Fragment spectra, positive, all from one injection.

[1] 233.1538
105.0700 21 [C8H9+]
119.0858 9 [C9H11+]
131.0857 10 [C10H11+]
145.1013 16 [C11H13+ (loss of C4H8O2)]
157.1015 22 [C12H13+ (loss of C3H8O2)]
159.1171 37 [C12H15+ (loss of C3H6O2)]
173.1328 21 [C13H17+ (loss of C2H4O2)]
175.1119 15 [C12H15O+ (loss of C3H6O)]
187.1483 14 [C14H19+ (loss of CH2O2)]
191.1434 16 [C13H19O+ (loss of C2H2O)]
201.1275 12 [C14H17O+ (loss of CH4O)]
205.1225 10 [C13H17O2+ (loss of C2H4)]
215.1435 40 [C15H19O+ (loss of H2O)]
233.1538 100 [C15H21O2+ (precursor)]
Identity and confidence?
Level 3: related to the [M+H-H2O]+ ion of artemisinin, CC1CCC2C(C)C(=O)OC3OC4(C)CCC1C32OO4, with -O2 (-31.9898 Da). That gives C15H21O2+. The scaffold is a hypothesis. Retention time: 10.0 min.

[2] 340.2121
79.0545 56 [C6H7+]
81.0701 47 [C6H9+]
91.0543 100 [C7H7+]
93.0700 46 [C7H9+]
105.0700 71 [C8H9+]
117.0699 74 [C9H9+]
119.0856 44 [C9H11+]
129.0699 83 [C10H9+]
131.0856 71 [C10H11+]
141.0699 51 [C11H9+]
143.0857 85 [C11H11+]
145.1013 36 [C11H13+]
155.0856 45 [C12H11+]
169.1013 47 [C13H13+]
Annotation?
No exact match. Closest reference: 2(3H)-Furanone, 5-[4-[1-(acetyloxy)-4-oxo-5-[(2Z)-2-penten-1-yl]-2-cyclopenten-1-yl]butyl]dihydro-, CCC=CCC1C(=O)C=CC1(CCCCC1CCC(=O)O1)OC(C)=O ([M+NH4]+ 366.2275), shifted by -26.0157 (-C2H2). That gives C18H26O5 ([M+NH4]+). Most simply C2H2 fewer, position undetermined. The scaffold is a hypothesis. Retention time: 7.7 min.

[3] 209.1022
87.0442 88 [C4H7O2+]
89.0598 34 [C4H9O2+]
103.0391 100 [C4H7O3+]
103.0754 16 [C5H11O2+]
107.0857 15
109.0648 16 [C7H9O+]
145.1014 16
149.0962 29
151.0758 16
163.0757 13
163.0968 42 [C7H15O4+ (loss of CH2O2)]
163.1118 19
191.0817 13
191.1046 19
Best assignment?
Ion formula C8H17O6+; adduct and structure open. Confidence 0.99. Retention time: 2.0 min.

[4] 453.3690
81.0703 8 [C6H9+]
95.0493 7 [C6H7O+]
95.0856 11 [C7H11+]
107.0857 9 [C8H11+]
109.1011 7 [C8H13+]
121.1011 8 [C9H13+]
149.0963 6 [C10H13O+]
196.1699 13 [C12H22NO+]
209.2014 6 [C13H25N2+]
210.1855 100 [C13H24NO+]
226.1803 7 [C13H24NO2+]
227.2121 24 [C13H27N2O+]
421.2773 8
435.3568 11
Annotation?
Ion formula probably C26H49N2O4+. Confidence 0.87. Retention time: 9.9 min.

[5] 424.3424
81.0701 12 [C6H9+]
95.0856 11 [C7H11+]
107.0856 9 [C8H11+]
109.1014 8 [C8H13+]
121.1012 8 [C9H13+]
133.1013 8 [C10H13+]
182.1542 47 [C11H20NO+]
200.1646 63 [C11H22NO2+]
356.2951 18 [C24H38NO+ (loss of CH8O3)]
357.2793 16 [C24H37O2+ (loss of CH9NO2)]
374.3058 75 [C24H40NO2+ (loss of CH6O2)]
383.2046 32
392.3163 100 [C24H42NO3+ (loss of CH4O)]
424.3423 25 [C25H46NO4+ (precursor)]
What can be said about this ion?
Ion formula C25H46NO4+; adduct and structure open. Confidence 0.91. Retention time: 10.6 min.

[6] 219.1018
109.0649 7 [C7H9O+]
111.0442 12 [C6H7O2+]
121.0650 9 [C8H9O+ (loss of C5H6O2)]
131.0857 11 [C10H11+ (loss of C3H4O3)]
133.0649 6 [C9H9O+ (loss of C4H6O2)]
135.0806 6 [C9H11O+ (loss of C4H4O2)]
149.0963 23 [C10H13O+ (loss of C3H2O2)]
159.0807 24 [C11H11O+ (loss of C2H4O2)]
173.0963 11 [C12H13O+ (loss of CH2O2)]
176.0834 12 [C11H12O2+•]
177.0912 100 [C11H13O2+ (loss of C2H2O)]
191.1068 35 [C12H15O2+ (loss of CO)]
201.0911 6 [C13H13O2+ (loss of H2O)]
219.1015 11 [C13H15O3+ (precursor)]
Best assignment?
Ion formula C13H15O3+; adduct and structure open. Confidence 1.00. Retention time: 7.3 min.

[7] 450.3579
81.0701 6 [C6H9+]
89.0599 5
93.0701 6 [C7H9+]
95.0857 8 [C7H11+]
107.0857 6 [C8H11+]
109.1013 11 [C8H13+]
119.0855 5 [C9H11+]
121.1013 4 [C9H13+]
151.0968 8 [C6H15O4+]
154.1228 100 [C9H16NO+]
172.1334 66 [C9H18NO2+]
199.1327 10 [C11H19O3+]
279.2328 5 [C18H31O2+]
432.3505 5
Best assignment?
Ion formula C27H48NO4+; adduct and structure open. Confidence 0.98. Retention time: 10.7 min.

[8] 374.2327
95.0856 2
109.1013 5 [C8H13+]
121.0648 3
127.1118 4
149.0838 2
154.1227 18 [C9H16NO+]
164.1072 100 [C10H14NO+]
172.1333 17 [C9H18NO2+]
190.0863 6 [C11H12NO2+]
346.2381 14 [C21H32NO3+ (loss of CO)]
What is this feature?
Ion formula C22H32NO4+; adduct and structure open. Another ion of the same compound would help confirm this. Confidence 0.91. Retention time: 10.2 min.

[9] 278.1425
81.0701 8 [C6H9+]
105.0700 27 [C8H9+]
109.1013 32 [C8H13+]
113.0598 35 [C6H9O2+]
119.0856 21 [C9H11+]
121.1013 56 [C9H13+]
135.1169 8 [C10H15+]
161.1326 88
174.1491 11 [C9H20NO2+]
179.1432 12 [C12H19O+ (loss of H5NO3S)]
201.0943 13 [C10H17O2S+ (loss of C2H7NO2)]
243.1043 13 [C12H19O3S+ (loss of H2O + NH3)]
261.1151 100 [C12H21O4S+ (loss of NH3)]
278.1401 9 [C12H24NO4S+ (precursor)]
Best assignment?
C12H24NO4S+; most likely C12H20O4S as [M+NH4]+. No structure assigned. Confidence 0.87. Retention time: 5.5 min.

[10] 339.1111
89.0597 8
97.0649 13 [C6H9O+]
109.0647 8 [C7H9O+]
133.1012 8 [C10H13+]
136.0759 8 [C8H10NO+]
156.0212 49 [C7H7ClNO+]
164.0707 34 [C9H10NO2+]
170.0369 25 [C8H9ClNO+]
275.1281 10 [C16H19O4+ (loss of HClN2)]
285.1231 20 [C16H17N2O3+ (loss of H3ClO)]
303.1233 8
303.1595 11
321.1003 100 [C16H18ClN2O3+ (loss of H2O)]
321.1336 9
Annotation?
C16H20ClN2O4+; most likely C16H19ClN2O4 as [M+H]+. No structure assigned. Confidence 0.95. Retention time: 5.2 min.

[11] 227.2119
81.0703 2
83.0857 5 [C6H11+]
90.9767 29
95.0856 3
100.1122 100 [C6H14N+]
109.1013 2
158.9640 3
159.0664 2
161.0824 3
186.0772 4
187.0854 2
209.1652 35
210.1855 80 [C13H24NO+ (loss of NH3)]
227.2089 7
What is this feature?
Ion formula C13H27N2O+; adduct and structure open. Confidence 0.99. Retention time: 12.0 min.

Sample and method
Source given for the study: environmental samples
Instrument: Q Exactive
Study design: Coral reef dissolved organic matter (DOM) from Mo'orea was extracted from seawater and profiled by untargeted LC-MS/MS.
Method: Q Exactive LC-MS/MS, PPL extract
Material: seawater DOM (PPL extract)
Setting: coral reef, Mo'orea
Project: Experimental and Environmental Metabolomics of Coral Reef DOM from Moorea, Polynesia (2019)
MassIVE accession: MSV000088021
